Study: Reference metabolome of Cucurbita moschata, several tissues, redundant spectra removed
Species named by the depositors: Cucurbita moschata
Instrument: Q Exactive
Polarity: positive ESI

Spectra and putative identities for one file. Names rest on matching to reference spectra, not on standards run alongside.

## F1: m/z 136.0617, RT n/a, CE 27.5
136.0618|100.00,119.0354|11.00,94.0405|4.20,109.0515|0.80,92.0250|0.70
Composition C5H6N5+; not identified further. Estimated probability 1.00.
Annotated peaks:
  136.0618 = C5H6N5+ (precursor)
  119.0354 = C5H3N4+
  109.0515 = C4H5N4+
  94.0405 = C4H4N3+
  92.0250 = C4H2N3+

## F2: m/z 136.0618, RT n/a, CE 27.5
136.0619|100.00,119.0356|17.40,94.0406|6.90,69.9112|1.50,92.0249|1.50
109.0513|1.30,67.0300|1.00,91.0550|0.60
Composition C5H6N5+; not identified further. Class: Imidazopyrimidines. Estimated probability 1.00.
Annotated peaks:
  136.0619 = C5H6N5+ (precursor)
  119.0356 = C5H3N4+
  109.0513 = C4H5N4+
  94.0406 = C4H4N3+
  92.0249 = C4H2N3+
  67.0300 = C3H3N2+

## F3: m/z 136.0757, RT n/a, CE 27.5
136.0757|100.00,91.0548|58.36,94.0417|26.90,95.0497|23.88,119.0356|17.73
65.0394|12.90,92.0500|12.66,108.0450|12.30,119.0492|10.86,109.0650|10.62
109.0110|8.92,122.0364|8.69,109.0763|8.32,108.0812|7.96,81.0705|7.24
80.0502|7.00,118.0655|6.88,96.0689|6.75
Composition C8H10NO+; not identified further. Estimated probability 0.99.
Annotated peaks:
  136.0757 = C8H10NO+ (precursor)
  119.0492 = C8H7O+
  118.0655 = C8H8N+
  109.0650 = C7H9O+
  108.0812 = C7H10N+
  108.0450 = C6H6NO+
  95.0497 = C6H7O+
  94.0417 = C6H6O+•
  92.0500 = C6H6N+
  91.0548 = C7H7+
  81.0705 = C6H9+
  80.0502 = C5H6N+
  65.0394 = C5H5+

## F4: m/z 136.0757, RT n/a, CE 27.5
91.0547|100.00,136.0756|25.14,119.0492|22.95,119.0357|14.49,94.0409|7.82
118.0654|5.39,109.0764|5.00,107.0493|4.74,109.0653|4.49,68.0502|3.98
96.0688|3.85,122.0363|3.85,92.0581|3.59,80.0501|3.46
Composition C8H10NO+; not identified further. Estimated probability 1.00.
Annotated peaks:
  136.0756 = C8H10NO+ (precursor)
  119.0492 = C8H7O+
  118.0654 = C8H8N+
  109.0653 = C7H9O+
  107.0493 = C7H7O+
  91.0547 = C7H7+

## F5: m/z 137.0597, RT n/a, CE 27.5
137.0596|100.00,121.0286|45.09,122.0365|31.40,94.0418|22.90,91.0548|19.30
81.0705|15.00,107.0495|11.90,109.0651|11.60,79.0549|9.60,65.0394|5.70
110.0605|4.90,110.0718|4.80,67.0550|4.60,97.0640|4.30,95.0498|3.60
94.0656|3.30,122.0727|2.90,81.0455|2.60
Likely formula C8H8O2 ([M+H]+, ion C8H9O2+). Estimated probability 0.94.
Structure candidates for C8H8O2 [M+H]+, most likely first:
  14% 4-Hydroxyphenylacetaldehyde, O=CCc1ccc(O)cc1
  3% 2'-Hydroxyacetophenone, CC(=O)c1ccccc1O
  3% 2-Methoxybenzaldehyde, COc1ccccc1C=O
  80% something else
Annotated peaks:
  137.0596 = C8H9O2+ (precursor)
  122.0365 = C7H6O2+•
  121.0286 = C7H5O2+
  109.0651 = C7H9O+
  107.0495 = C7H7O+
  95.0498 = C6H7O+
  94.0418 = C6H6O+•
  91.0548 = C7H7+
  81.0705 = C6H9+
  79.0549 = C6H7+
  67.0550 = C5H7+
  65.0394 = C5H5+

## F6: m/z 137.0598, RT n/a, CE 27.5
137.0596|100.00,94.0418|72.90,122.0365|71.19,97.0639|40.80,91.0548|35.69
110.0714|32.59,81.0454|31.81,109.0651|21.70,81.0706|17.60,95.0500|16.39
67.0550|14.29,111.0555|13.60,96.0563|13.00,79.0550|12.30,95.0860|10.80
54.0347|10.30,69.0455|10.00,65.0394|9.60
Composition C8H9O2+; not identified further. Estimated probability 0.99.
Structure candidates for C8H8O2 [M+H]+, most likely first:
  10% 3-(5-Methyl-2-furyl)prop-2-enal, Cc1ccc(C=CC=O)o1
  10% 4-(2-Furanyl)-3-buten-2-one, CC(=O)C=Cc1ccco1
  3% 1-(oxepin-2-yl)ethanone, CC(=O)C1=CC=CC=CO1
  77% something else
Annotated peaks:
  137.0596 = C8H9O2+ (precursor)
  122.0365 = C7H6O2+•
  109.0651 = C7H9O+
  95.0500 = C6H7O+
  94.0418 = C6H6O+•
  91.0548 = C7H7+
  81.0706 = C6H9+
  79.0550 = C6H7+
  67.0550 = C5H7+
  65.0394 = C5H5+

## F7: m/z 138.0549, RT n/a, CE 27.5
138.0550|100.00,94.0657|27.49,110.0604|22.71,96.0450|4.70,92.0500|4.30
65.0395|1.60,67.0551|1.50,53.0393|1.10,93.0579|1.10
Composition C7H8NO2+; not identified further. Estimated probability 1.00.
Annotated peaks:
  138.0550 = C7H8NO2+ (precursor)
  110.0604 = C6H8NO+
  96.0450 = C5H6NO+
  94.0657 = C6H8N+
  92.0500 = C6H6N+
  67.0551 = C5H7+
  65.0395 = C5H5+
  53.0393 = C4H5+

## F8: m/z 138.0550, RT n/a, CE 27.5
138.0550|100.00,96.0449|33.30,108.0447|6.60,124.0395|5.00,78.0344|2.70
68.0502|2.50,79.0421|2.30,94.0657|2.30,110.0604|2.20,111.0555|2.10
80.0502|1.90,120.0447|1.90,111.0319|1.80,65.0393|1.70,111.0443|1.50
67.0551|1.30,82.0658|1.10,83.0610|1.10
Formula C7H7NO2, ion [M+H]+. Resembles Methyl nicotinate (COC(=O)c1cccnc1) but not peak for peak; possibly an isomer.
Annotated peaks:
  138.0550 = C7H8NO2+ (precursor)
  124.0395 = C6H6NO2+
  110.0604 = C6H8NO+
  108.0447 = C6H6NO+
  96.0449 = C5H6NO+
  80.0502 = C5H6N+
  78.0344 = C5H4N+
  68.0502 = C4H6N+
  67.0551 = C5H7+
  65.0393 = C5H5+
